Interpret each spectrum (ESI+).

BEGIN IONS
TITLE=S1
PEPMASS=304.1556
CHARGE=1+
79.0551 4 C6H7+
82.0659 3
83.0499 3
84.0815 2
94.0658 3
95.0498 2
98.0607 10 C5H8NO+
103.0549 12 C8H7+
110.0970 12 C7H12N+ loss of C10H10O4
111.0443 3
121.0652 35 C8H9O+ loss of C9H13NO3
138.0916 100 C8H12NO+ loss of C9H10O3
156.1022 65 C8H14NO2+ loss of C9H8O2
177.0912 2
208.8835 11
209.0802 2
226.8948 6
251.0914 4
269.0668 3
269.1024 6
280.8684 3
304.1550 93 C17H22NO4+ (precursor)
END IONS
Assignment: Ion C17H22NO4+, likely [M+H]+ of C17H21NO4; structure open. Retention 2.5 min.
Candidates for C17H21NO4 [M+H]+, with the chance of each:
  CN1C2CC(OC(=O)C(O)Cc3ccccc3)CC1C1OC12: 0.05
  CN1CCC(OC(=O)C(CO)c2ccccc2)CC1C1=CO1: 0.04
  CN1C2CC3CC1C(O3)C2OC(=O)C(CO)c1ccccc1 (in silico): 0.04
  none of these: 0.87

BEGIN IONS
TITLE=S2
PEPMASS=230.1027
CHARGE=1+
81.0343 6 C5H5O+ loss of C5H11NO4
83.0498 2
85.0291 18 C4H5O2+ loss of C6H11NO3
99.0447 12 C5H7O2+ loss of C5H9NO3
102.0556 19 C4H8NO2+ loss of C6H8O3
104.0712 100 C4H10NO2+ loss of C6H6O3
109.0289 2
110.0605 2
124.0759 2
124.0871 5
127.0395 2
142.0865 2
145.0498 2
152.0702 3
170.0815 58 C8H12NO3+ loss of C2H4O2
170.1176 1
180.0658 2
184.0972 9 C9H14NO3+ loss of CH2O2
194.1169 2
198.0766 48 C9H12NO4+ loss of CH4O
212.0923 4 C10H14NO4+ loss of H2O
230.1022 5 C10H16NO5+ (precursor)
END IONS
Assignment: Ion C10H16NO5+, likely [M+H]+ of C10H15NO5; structure open. Likely class: Carboxylic acids and derivatives. Retention 2.5 min.

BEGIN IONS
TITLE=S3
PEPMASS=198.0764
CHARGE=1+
85.0290 2
96.0449 1
110.0604 2
124.0397 100 C6H6NO2+ loss of C3H6O2
124.0758 4 C7H10NO+ loss of C2H2O3
126.9561 2
138.0553 11 C7H8NO2+ loss of C2H4O2
138.0916 1
142.0502 9 C6H8NO3+ loss of C3H4O
156.0658 29 C7H10NO3+ loss of C2H2O
156.1021 9
166.0502 54 C8H8NO3+ loss of CH4O
170.0815 3
184.0608 45 C8H10NO4+ loss of CH2
198.0763 23 C9H12NO4+ (precursor)
END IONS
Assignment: Ion formula C9H12NO4+; adduct and structure open. Retention 2.5 min.

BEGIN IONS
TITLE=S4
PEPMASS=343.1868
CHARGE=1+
83.0497 1
84.0814 1
86.0605 2
88.0397 2
94.0654 1
111.0443 1
112.0760 12 C6H10NO+
130.0866 10 C6H12NO2+
140.0712 4
154.0871 1
158.0814 100 C7H12NO3+ loss of C9H15NO3
175.0387 1
297.1806 8 C15H25N2O4+ loss of CH2O2
325.1763 6 C16H25N2O5+ loss of H2O
343.1885 26 C16H27N2O6+ (precursor)
END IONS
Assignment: Best formula C16H26N2O6 as [M+H]+; not identified further. Retention 2.6 min.

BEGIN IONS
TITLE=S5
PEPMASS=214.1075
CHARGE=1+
93.0707 2
94.0658 6 C6H8N+ loss of C4H8O4
95.0499 3
108.0812 4 C7H10N+ loss of C3H6O4
109.0653 3
110.0606 6 C6H8NO+ loss of C4H8O3
112.0758 2
122.0604 48 C7H8NO+ loss of C3H8O3
123.0444 3
136.0759 26 C8H10NO+ loss of C2H6O3
137.0596 3
140.0708 100 C7H10NO2+ loss of C3H6O2
154.0501 3
154.0864 31 C8H12NO2+ loss of C2H4O2
164.0707 9 C9H10NO2+ loss of CH6O2
165.0547 4
168.1024 4
169.0863 5 C9H13O3+ loss of CH3NO
182.0814 27 C9H12NO3+ loss of CH4O
196.0971 19 C10H14NO3+ loss of H2O
197.0812 2
214.1077 63 C10H16NO4+ (precursor)
END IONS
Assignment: Ion C10H16NO4+, likely [M+H]+ of C10H15NO4; structure open. Retention 2.6 min.

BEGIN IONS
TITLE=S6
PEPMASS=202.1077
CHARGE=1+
75.0448 3
82.0659 4
83.0498 3
86.0608 8 C4H8NO+ loss of C5H8O3
98.0606 5 C5H8NO+ loss of C4H8O3
99.0447 100 C5H7O2+ loss of C4H9NO2
100.0763 3
104.0712 77 C4H10NO2+ loss of C5H6O2
110.0609 5 C6H8NO+ loss of C3H8O3
111.0445 3
114.0916 4 C6H12NO+ loss of C3H4O3
124.0764 4 C7H10NO+ loss of C2H6O3
125.0601 5 C7H9O2+ loss of C2H7NO2
128.0710 24 C6H10NO2+ loss of C3H6O2
128.9509 3
142.0866 15 C7H12NO2+ loss of C2H4O2
152.0710 3
160.0969 5 C7H14NO3+ loss of C2H2O
170.0816 8 C8H12NO3+ loss of CH4O
184.0064 5
184.0975 3
202.1080 17 C9H16NO4+ (precursor)
END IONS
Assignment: Ion formula C9H16NO4+; adduct and structure open. Retention 2.6 min.

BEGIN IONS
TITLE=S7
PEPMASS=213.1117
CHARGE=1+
79.0550 12 C6H7+ loss of C5H10O4
91.0548 16 C7H7+ loss of C4H10O4
93.0705 31 C7H9+ loss of C4H8O4
105.0705 45 C8H9+ loss of C3H8O4
107.0861 100 C8H11+ loss of C3H6O4
119.0860 92 C9H11+ loss of C2H6O4
121.1016 45 C9H13+ loss of C2H4O4
125.0602 11 C7H9O2+ loss of C4H8O2
131.0859 51 C10H11+ loss of CH6O4
133.1018 11 C10H13+ loss of CH4O4
135.0443 11 C8H7O2+ loss of C3H10O2
135.0807 16 C9H11O+ loss of C2H6O3
147.0807 80 C10H11O+ loss of CH6O3
149.0964 73 C10H13O+ loss of CH2O2 + H2O
153.0550 24 C8H9O3+ loss of C3H8O
159.0805 17 C11H11O+ loss of 3 H2O
165.0913 72 C10H13O2+ loss of CH4O2
167.0704 13 C9H11O3+ loss of C2H6O
167.1070 25 C10H15O2+ loss of CH2O2
177.0910 68 C11H13O2+ loss of 2 H2O
195.1017 50 C11H15O3+ loss of H2O
213.1117 60 C11H17O4+ (precursor)
END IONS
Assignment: Ion C11H17O4+, likely [M+H]+ of C11H16O4; structure open. Retention 2.6 min.

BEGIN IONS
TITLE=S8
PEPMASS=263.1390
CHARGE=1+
87.0448 2 C4H7O2+ loss of C10H12N2O
105.0339 2
116.0713 2
120.0812 3 C8H10N+ loss of C6H9NO3
130.0867 12 C6H12NO2+ loss of C8H7NO
175.0752 3 C11H11O2+ loss of C3H8N2O
177.1028 2 C10H13N2O+ loss of C4H6O2
185.1079 10 C12H13N2+ loss of C2H6O3
191.1549 3 C12H19N2+ loss of C2O3
201.1027 3 C12H13N2O+ loss of C2H6O2
203.0829 10 C11H11N2O2+ loss of C3H8O
203.1200 2
217.0974 5 C12H13N2O2+ loss of C2H6O
217.1337 13 C13H17N2O+ loss of CH2O2
218.1174 7 C13H16NO2+ loss of CH3NO
219.1498 5 C13H19N2O+ loss of CO2
231.0768 10
231.1138 5 C13H15N2O2+ loss of CH4O
245.0073 2
245.0936 8
245.1288 57 C14H17N2O2+ loss of H2O
263.1396 100 C14H19N2O3+ (precursor)
END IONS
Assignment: Ion formula C14H19N2O3+; adduct and structure open. Retention 2.6 min.

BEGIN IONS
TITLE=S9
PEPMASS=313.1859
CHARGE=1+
87.0448 8 C4H7O2+
89.0604 100 C4H9O2+
101.0603 21 C5H9O2+
107.0708 4
119.0708 2
133.0862 73 C6H13O3+ loss of C7H16O5
137.0606 2
145.0861 17 C7H13O3+ loss of C6H16O5
151.0968 6 C6H15O4+ loss of C7H14O4
161.0600 2
163.0974 2
168.1022 2
189.0917 2
189.1124 2
193.0491 2
205.0849 2
207.1227 3
231.1016 2
249.0771 2
263.0887 5
281.0990 8
295.0800 3
END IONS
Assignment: Ion C13H29O8+, likely [M+H]+ of C13H28O8; structure open. Retention 2.6 min.
Candidates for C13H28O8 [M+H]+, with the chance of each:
  OCCOCCOCCOCC(O)COCCOCCO (in silico): 0.08
  OCCOCCOCCOCC(CO)OCCOCCO: 0.06
  pentaerythritol ethoxylate (3/4 EO/OH), OCCOCC(COCCO)(COCCO)COCCO: 0.03
  none of these: 0.83

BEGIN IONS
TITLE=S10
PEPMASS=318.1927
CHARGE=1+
98.0607 4 C5H8NO+
112.0762 9 C6H10NO+
120.0803 3
134.0967 11 C9H12N+ loss of C7H12N4O2
144.0800 2
189.1029 3
193.0854 2
200.1069 2
230.1655 5 C14H20N3+ loss of C2H4N2O2
231.1496 12 C14H19N2O+ loss of C2H5N3O
237.0759 3
237.1121 2
255.0859 2
258.1605 18 C15H20N3O+ loss of CH4N2O
259.1445 100 C15H19N2O2+ loss of CH5N3
265.1073 4
283.0822 4
283.1178 3
287.1495 2
301.0906 2
301.1661 10 C16H21N4O2+ loss of NH3
318.1937 98 C16H24N5O2+ (precursor)
END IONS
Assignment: Ion C16H24N5O2+, likely [M+H]+ of C16H23N5O2; structure open. Retention 2.6 min.

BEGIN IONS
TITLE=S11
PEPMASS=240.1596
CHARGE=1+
83.0498 4 C5H7O+ loss of C8H15NO2
91.0549 2
103.0395 1
103.0761 1
117.0550 8 C5H9O3+ loss of C8H13N
122.0968 6 C8H12N+ loss of C5H10O3
131.0343 2
140.1072 52 C8H14NO+ loss of C5H8O2
154.0497 1
165.0788 4
166.0505 1
166.0861 1
180.0665 2
180.1018 9 C10H14NO2+ loss of C3H8O
194.0820 2
208.0610 1
208.0971 17
222.0770 2
222.1132 3
222.1485 4
223.1183 1
240.1602 100 C13H22NO3+ (precursor)
END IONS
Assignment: Ion C13H22NO3+, likely [M+H]+ of C13H21NO3; structure open. Likely class: Tropane alkaloids. Retention 2.6 min.

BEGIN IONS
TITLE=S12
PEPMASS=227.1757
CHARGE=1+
83.0862 4
100.1126 100 C6H14N+ loss of C6H9NO2
117.1391 2
139.0865 1
209.1651 31 C12H21N2O+ loss of H2O
227.1757 42 C12H23N2O2+ (precursor)
END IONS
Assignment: Ion formula C12H23N2O2+; adduct and structure open. Retention 2.7 min.

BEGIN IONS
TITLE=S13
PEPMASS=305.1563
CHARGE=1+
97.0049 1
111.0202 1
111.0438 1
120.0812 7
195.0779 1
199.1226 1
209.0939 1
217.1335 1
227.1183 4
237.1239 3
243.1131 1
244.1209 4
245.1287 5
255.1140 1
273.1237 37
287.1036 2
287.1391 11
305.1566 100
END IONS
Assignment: No annotation. Retention 2.7 min.

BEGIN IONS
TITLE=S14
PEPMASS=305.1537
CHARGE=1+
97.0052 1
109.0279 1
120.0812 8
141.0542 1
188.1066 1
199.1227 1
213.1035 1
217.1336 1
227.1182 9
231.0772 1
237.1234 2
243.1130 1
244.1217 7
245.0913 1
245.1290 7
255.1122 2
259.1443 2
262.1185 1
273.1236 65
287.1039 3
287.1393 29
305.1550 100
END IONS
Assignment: Unknown. Retention 2.7 min.

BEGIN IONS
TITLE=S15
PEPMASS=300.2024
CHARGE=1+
87.0448 2
89.0604 100 C4H9O2+ (*CCOCCO)
107.0707 1
117.0551 1
133.0862 58 C6H13O3+ (*CCOCCOCCO)
151.0966 1
177.1124 17
195.1230 4
239.1492 4
247.0964 1
265.1075 2
283.1198 1
283.1754 48 C12H27O7+ loss of NH3
END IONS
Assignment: Best structure, with high confidence: Hexaethylene glycol, OCCOCCOCCOCCOCCOCCO (C12H26O7, [M+NH4]+). Likely class: Organooxygen compounds. Retention 2.7 min.
Candidates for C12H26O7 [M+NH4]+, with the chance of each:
  Hexaethylene glycol, OCCOCCOCCOCCOCCOCCO: 0.95
  none of these: 0.05

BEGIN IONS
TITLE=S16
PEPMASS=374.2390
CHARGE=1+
87.0448 8 C4H7O2+
89.0604 100 C4H9O2+
99.0447 3
101.0603 29 C5H9O2+
107.0708 3
119.0710 3
133.0863 87 C6H13O3+
145.0862 22 C7H13O3+
151.0968 8 C6H15O4+
163.0969 4 C7H15O4+
177.1125 11 C8H17O4+ loss of C7H19NO5
189.1127 5 C9H17O4+ loss of C6H19NO5
195.1231 7 C8H19O5+ loss of C7H17NO4
207.1229 6
251.1496 4
261.0764 2
269.1604 2
293.1028 4
313.1866 4 C13H29O8+ loss of C2H7NO
321.0981 3
339.1079 6
357.2125 45 C15H33O9+ loss of NH3
END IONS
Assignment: Ion C15H36NO9+, likely [M+NH4]+ of C15H32O9; structure open. Likely class: Glycerolipids. Retention 2.7 min.
Candidates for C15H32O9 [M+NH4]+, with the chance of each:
  1,3-bis[2-[2-(2-hydroxyethoxy)ethoxy]ethoxy]propan-2-ol, OCCOCCOCCOCC(O)COCCOCCOCCO: 0.32
  OCCOCCOCC(COCCOCCO)OCCOCCO: 0.07
  OCCOCCOCCOCCOCCOCCOCC(O)CO: 0.04
  none of these: 0.57

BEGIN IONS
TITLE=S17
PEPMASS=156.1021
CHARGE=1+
79.0550 12 C6H7+ loss of C2H7NO2
81.0706 5 C6H9+ loss of C2H5NO2
83.0862 4
93.0705 28 C7H9+ loss of CH5NO2
95.0498 17 C6H7O+ loss of C2H7NO
95.0862 8 C7H11+ loss of CH3NO2
96.0451 8 C5H6NO+ loss of C3H8O
96.0529 5
96.0814 23 C6H10N+ loss of C2H4O2
97.0529 6
97.0654 38 C6H9O+ loss of C2H5NO
100.0763 4 C5H10NO+ loss of C3H4O
110.0606 14 C6H8NO+ loss of C2H6O
110.0971 12 C7H12N+ loss of CH2O2
111.0810 53 C7H11O+ loss of CH3NO
121.0652 14 C8H9O+ loss of H2O + NH3
124.0761 100 C7H10NO+ loss of CH4O
126.0918 20 C7H12NO+ loss of CH2O
138.0009 11
138.0916 56 C8H12NO+ loss of H2O
139.0757 46 C8H11O2+ loss of NH3
156.1022 84 C8H14NO2+ (precursor)
END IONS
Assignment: Ion formula C8H14NO2+; adduct and structure open. Retention 2.7 min.

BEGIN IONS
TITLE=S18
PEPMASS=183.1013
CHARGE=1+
79.0550 6 C6H7+ loss of C4H8O3
81.0706 12 C6H9+ loss of C4H6O3
93.0705 19 C7H9+ loss of C3H6O3
95.0498 8 C6H7O+ loss of C4H8O2
95.0862 30 C7H11+ loss of C3H4O3
97.0654 21 C6H9O+ loss of C4H6O2
99.0447 100 C5H7O2+ loss of C5H8O
109.0653 9 C7H9O+ loss of C3H6O2
109.1017 15 C8H13+ loss of C2H2O3
119.0859 15 C9H11+ loss of CH2O2 + H2O
123.0808 45 C8H11O+ loss of C2H4O2
124.0761 80
125.0601 54 C7H9O2+ loss of C3H6O
127.0758 20 C7H11O2+ loss of C3H4O
137.0963 43 C9H13O+ loss of CH2O2
138.0917 9
141.0911 11 C8H13O2+ loss of C2H2O
147.0808 17 C10H11O+ loss of 2 H2O
155.1069 28 C9H15O2+ loss of CO
165.0912 51 C10H13O2+ loss of H2O
166.0865 26
183.1025 46 C10H15O3+ (precursor)
END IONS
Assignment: Ion formula C10H15O3+; adduct and structure open. Retention 2.7 min.

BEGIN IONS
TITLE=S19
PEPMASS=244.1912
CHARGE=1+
81.0704 1
84.0448 1
95.0863 2
96.0812 1
112.0767 1
124.0759 1
128.0713 4 C6H10NO2+ loss of C7H16O
130.0861 1
131.0900 1
156.1020 2
163.0752 1
166.0866 1
167.0705 2
184.1332 1
194.0815 1
194.1543 10 C12H20NO+ loss of CH6O2
209.0805 2
212.0921 1
226.1070 1
226.1805 50 C13H24NO2+ loss of H2O
227.0917 2
244.1911 100 C13H26NO3+ (precursor)
END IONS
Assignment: Ion C13H26NO3+, likely [M+H]+ of C13H25NO3; structure open. Retention 2.7 min.

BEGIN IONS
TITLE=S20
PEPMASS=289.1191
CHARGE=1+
86.0964 2
95.0492 1
113.0602 4 C6H9O2+ loss of C9H8N2O2
116.0707 1
144.0654 1
176.0919 3
181.0766 1
182.0843 2
197.1077 4 C13H13N2+ loss of C2H4O4
199.1233 1
210.0787 3
225.1029 2
229.0977 1
229.1628 1
243.1138 2
245.1288 15 C14H17N2O2+ loss of CO2
253.0970 1
257.1281 1
271.1080 72 C15H15N2O3+ loss of H2O
289.1189 100 C15H17N2O4+ (precursor)
END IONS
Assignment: Ion C15H17N2O4+, likely [M+H]+ of C15H16N2O4; structure open. Retention 2.7 min.

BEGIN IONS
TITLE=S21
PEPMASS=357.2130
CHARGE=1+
87.0448 12 C4H7O2+
88.0878 8
89.0604 89 C4H9O2+
101.0604 18 C5H9O2+
112.0762 8
114.0667 5
133.0862 100 C6H13O3+
139.0504 5
144.1023 6
145.0863 15 C7H13O3+
172.0970 56
207.0877 6
219.0667 6
223.0817 15
233.0802 6
235.0824 22
252.1091 16
280.1045 7
284.1370 8
339.1929 8
339.2480 5
340.1097 6
END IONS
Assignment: Ion C15H33O9+, likely [M+H]+ of C15H32O9; structure open. Retention 2.8 min.
Candidates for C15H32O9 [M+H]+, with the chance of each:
  1,3-bis[2-[2-(2-hydroxyethoxy)ethoxy]ethoxy]propan-2-ol, OCCOCCOCCOCC(O)COCCOCCOCCO: 0.18
  OCCOCCOCC(COCCOCCO)OCCOCCO: 0.03
  none of these: 0.79

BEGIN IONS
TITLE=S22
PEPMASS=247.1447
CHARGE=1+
109.0639 1
115.0383 2
124.0873 16
127.0383 1
151.0745 1
159.0800 1
169.0489 2
172.0993 1
173.0959 1
174.1152 2
185.1072 2
186.1156 8
187.1101 1
187.1244 1
200.1306 2
200.9917 1
201.1393 24 C13H17N2+ loss of CH2O2
203.1549 3
214.1098 3
215.0815 1
229.1340 93 C14H17N2O+ loss of H2O
247.1448 100 C14H19N2O2+ (precursor)
END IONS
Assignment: Ion formula C14H19N2O2+; adduct and structure open. Retention 2.8 min.

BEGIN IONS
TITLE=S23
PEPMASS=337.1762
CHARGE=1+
140.0701 1
164.0703 1
189.1032 1
219.1131 2 C12H15N2O2+ loss of C5H10O3
221.1288 13 C12H17N2O2+ loss of C5H8O3
230.1048 1
231.1151 1
233.1281 1
234.1356 1
235.1081 1 C12H15N2O3+ loss of C5H10O2
250.1316 1
251.1392 18 C13H19N2O3+ loss of C4H6O2
261.1237 3 C14H17N2O3+ loss of C3H8O2
262.1315 7 C14H18N2O3+•
263.1393 7 C14H19N2O3+ loss of C3H6O2
273.1239 2 C15H17N2O3+ loss of C2H8O2
277.1549 1
287.1394 1 C16H19N2O3+ loss of CH6O2
305.1498 22 C16H21N2O4+ loss of CH4O
319.1274 1
319.1653 1 C17H23N2O4+ loss of H2O
337.1761 100 C17H25N2O5+ (precursor)
END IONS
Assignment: Ion formula C17H25N2O5+; adduct and structure open. Retention 2.8 min.

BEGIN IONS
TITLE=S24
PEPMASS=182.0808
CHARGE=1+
87.0448 1
94.0658 24 C6H8N+ loss of C3H4O3
96.0449 3
110.0606 4
122.0604 58 C7H8NO+ loss of C2H4O2
124.0760 1
136.0761 3
140.0708 20 C7H10NO2+ loss of C2H2O
150.0552 100 C8H8NO2+ loss of CH4O
164.0706 2
165.0549 1
182.0812 18 C9H12NO3+ (precursor)
END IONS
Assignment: Ion formula C9H12NO3+; adduct and structure open. Retention 2.8 min.

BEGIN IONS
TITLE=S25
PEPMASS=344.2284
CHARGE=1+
87.0448 3
89.0603 100 C4H9O2+ (*CCOCCO)
133.0862 73 C6H13O3+ (*CCOCCOCCO)
177.1124 17 C8H17O4+ (*CCOCCOCCOCCO)
195.1228 1
221.1384 3
239.1491 4
283.1754 3
327.2016 38 C14H31O8+ loss of NH3
END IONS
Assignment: Best structure, with high confidence: heptaethylene glycol, OCCOCCOCCOCCOCCOCCOCCO (C14H30O8, [M+NH4]+). Likely class: Organooxygen compounds. Retention 2.8 min.
Candidates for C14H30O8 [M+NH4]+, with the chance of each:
  heptaethylene glycol, OCCOCCOCCOCCOCCOCCOCCO: 0.96
  none of these: 0.04

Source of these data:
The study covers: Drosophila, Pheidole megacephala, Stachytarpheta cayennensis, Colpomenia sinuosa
Mass spectrometer: Q Exactive
Run details: material: seawater dissolved organic matter; extract: methanol (100%); latitude and longitude as deposited: 21.64 N, 158.05 W; method: C18 reverse phase, positive mode, Q Exactive
Project: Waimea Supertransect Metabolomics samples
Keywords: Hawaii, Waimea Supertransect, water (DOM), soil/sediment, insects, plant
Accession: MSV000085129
